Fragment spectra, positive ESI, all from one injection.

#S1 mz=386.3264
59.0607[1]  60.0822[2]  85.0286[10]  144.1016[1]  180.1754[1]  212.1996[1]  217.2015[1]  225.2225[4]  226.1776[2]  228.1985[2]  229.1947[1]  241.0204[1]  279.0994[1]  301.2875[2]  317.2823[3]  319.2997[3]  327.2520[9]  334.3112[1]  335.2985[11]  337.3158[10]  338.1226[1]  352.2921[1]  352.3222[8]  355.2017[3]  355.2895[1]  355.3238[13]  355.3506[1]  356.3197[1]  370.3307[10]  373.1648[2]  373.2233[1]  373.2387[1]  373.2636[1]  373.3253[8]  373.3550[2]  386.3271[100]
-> Lipid: CAR 15:0 (C22H43NO4, [M+H]+). tR 1.3 min.

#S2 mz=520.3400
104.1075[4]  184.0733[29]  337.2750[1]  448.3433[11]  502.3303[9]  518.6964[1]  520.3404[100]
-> Fragments are those of a lysophosphatidylcholine. Mass fits LPC 18:2, C26H50NO7P, as [M+H]+. tR 1.4 min.

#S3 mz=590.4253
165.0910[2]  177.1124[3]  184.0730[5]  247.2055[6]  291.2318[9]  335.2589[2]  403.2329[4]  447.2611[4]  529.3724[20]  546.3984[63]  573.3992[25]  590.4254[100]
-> Best ion formula, uncertain: C31H60NO9+. tR 1.5 min.

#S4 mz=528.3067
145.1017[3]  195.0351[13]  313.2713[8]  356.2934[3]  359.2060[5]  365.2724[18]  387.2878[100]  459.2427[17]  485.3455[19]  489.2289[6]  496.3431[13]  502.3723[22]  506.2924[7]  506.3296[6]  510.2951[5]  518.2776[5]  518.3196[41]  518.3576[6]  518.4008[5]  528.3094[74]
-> Level 3: LPE 22:5 | C27H46NO7P | [M+H]+. Double-bond position and branching are not determined. tR 1.5 min.

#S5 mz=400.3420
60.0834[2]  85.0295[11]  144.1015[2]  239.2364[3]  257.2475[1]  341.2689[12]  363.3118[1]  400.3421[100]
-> Ion formula C23H46NO4+; adduct and structure open. tR 1.5 min.

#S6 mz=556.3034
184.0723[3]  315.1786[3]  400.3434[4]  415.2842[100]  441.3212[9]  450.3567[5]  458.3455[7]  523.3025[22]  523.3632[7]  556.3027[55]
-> Ion formula C28H47NO8P+; adduct and structure open. tR 1.6 min.

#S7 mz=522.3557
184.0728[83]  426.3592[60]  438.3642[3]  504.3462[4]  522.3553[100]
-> Ion formula C26H53NO7P+; adduct and structure open. Class: Glycerophospholipids. tR 1.6 min.

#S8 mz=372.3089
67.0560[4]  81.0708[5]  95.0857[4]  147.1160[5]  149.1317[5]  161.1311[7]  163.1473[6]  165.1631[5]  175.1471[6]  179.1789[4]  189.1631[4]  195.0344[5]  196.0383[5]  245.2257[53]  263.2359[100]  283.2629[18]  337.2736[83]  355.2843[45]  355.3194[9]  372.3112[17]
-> Ion formula C21H42NO4+; adduct and structure open. tR 2.3 min.

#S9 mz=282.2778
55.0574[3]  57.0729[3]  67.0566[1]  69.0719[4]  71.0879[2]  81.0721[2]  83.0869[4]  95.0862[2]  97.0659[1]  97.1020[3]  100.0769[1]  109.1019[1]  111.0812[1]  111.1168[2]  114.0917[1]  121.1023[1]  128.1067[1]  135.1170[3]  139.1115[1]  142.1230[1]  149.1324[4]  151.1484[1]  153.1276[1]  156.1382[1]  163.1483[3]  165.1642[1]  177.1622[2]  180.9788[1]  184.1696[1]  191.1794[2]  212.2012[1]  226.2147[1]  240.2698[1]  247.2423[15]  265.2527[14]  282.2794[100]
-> Ion formula C18H36NO+; adduct and structure open. tR 2.7 min.

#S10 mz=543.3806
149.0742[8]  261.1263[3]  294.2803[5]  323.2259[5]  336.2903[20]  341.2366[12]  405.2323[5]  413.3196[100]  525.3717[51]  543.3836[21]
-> C29H55N2O5S+; most likely C29H54N2O5S as [M+H]+. No structure assigned. Class: Fatty Acyls. tR 3.3 min.
Possible structures for C29H54N2O5S [M+H]+ (probability): CCCCCCCCC=CCCCCCCCC(=O)SCCNC(=O)CCNC(=O)C(O)C(C)(C)CO (in silico) 17% | something else 83%

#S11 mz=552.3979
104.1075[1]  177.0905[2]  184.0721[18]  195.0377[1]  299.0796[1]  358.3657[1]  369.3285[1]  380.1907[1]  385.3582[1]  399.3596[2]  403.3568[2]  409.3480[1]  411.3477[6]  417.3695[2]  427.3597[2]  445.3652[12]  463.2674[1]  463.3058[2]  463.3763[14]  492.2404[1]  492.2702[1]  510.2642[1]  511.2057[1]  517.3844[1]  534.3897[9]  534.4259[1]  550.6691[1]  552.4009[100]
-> Lipid: LPC 20:0 (C28H58NO7P, [M+H]+). tR 3.4 min.

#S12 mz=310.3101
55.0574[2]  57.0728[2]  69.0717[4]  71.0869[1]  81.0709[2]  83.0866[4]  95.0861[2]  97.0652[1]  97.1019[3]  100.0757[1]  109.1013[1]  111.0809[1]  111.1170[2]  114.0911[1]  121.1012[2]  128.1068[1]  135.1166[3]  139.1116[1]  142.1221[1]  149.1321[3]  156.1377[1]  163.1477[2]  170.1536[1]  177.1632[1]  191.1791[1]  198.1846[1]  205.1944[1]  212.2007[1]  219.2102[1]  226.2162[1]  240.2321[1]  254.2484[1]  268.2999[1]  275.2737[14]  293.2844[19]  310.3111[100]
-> Ion formula C20H40NO+; adduct and structure open. tR 3.6 min.

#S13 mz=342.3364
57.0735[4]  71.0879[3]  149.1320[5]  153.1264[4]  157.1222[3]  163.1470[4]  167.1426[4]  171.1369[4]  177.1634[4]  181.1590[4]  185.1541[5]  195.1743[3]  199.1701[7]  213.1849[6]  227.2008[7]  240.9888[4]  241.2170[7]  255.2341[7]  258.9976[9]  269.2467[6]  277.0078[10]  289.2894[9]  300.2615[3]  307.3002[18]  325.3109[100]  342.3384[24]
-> Ion formula C21H44NO2+; adduct and structure open. tR 4.1 min.
Possible structures for C21H40O2 [M+NH4]+ (probability): 10-[(1R,2S)-2-octylcyclopropyl]decanoic acid, CCCCCCCCC1CC1CCCCCCCCCC(=O)O 10% | something else 90%

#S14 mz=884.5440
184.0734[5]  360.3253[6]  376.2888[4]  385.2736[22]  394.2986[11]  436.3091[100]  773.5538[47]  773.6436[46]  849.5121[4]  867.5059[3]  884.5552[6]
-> No annotation. tR 4.5 min.

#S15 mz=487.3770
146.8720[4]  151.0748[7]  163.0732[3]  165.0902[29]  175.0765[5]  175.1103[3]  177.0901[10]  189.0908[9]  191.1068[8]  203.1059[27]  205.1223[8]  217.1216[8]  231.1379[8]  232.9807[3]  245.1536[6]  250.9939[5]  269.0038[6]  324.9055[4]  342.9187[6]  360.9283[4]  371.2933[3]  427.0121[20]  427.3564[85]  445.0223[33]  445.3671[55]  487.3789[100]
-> Ion formula C31H51O4+; adduct and structure open. tR 4.8 min.

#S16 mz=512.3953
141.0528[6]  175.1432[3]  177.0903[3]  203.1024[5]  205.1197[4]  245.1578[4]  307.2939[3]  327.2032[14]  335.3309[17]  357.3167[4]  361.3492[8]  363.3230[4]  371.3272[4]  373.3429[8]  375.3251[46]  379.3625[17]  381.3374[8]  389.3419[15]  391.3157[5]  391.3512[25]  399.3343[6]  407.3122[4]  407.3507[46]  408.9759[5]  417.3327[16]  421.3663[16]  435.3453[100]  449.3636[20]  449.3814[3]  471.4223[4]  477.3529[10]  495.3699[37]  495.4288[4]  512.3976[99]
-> C29H54NO6+; most likely C29H50O6 as [M+NH4]+. No structure assigned. tR 5.0 min.

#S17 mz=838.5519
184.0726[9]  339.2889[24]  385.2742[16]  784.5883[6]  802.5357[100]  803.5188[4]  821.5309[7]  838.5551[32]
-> [M+H]+ of PS 40:5, C46H80NO10P. tR 5.1 min.

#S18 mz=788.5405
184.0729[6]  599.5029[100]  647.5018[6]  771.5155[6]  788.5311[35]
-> Level 3: PG 36:4 | C42H75O10P | [M+NH4]+. tR 5.1 min.

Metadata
Sample origin: Rattus norvegicus
Preparation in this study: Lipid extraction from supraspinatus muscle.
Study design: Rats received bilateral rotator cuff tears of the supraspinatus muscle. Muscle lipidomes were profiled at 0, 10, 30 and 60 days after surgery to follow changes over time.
Material: supraspinatus muscle
Health: rotator cuff tear
Time: 0 days after surgery
Setting: right shoulder
Dataset: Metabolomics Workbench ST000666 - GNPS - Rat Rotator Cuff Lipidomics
Keywords: Metabolomics Workbench, ST000666, MS analysis
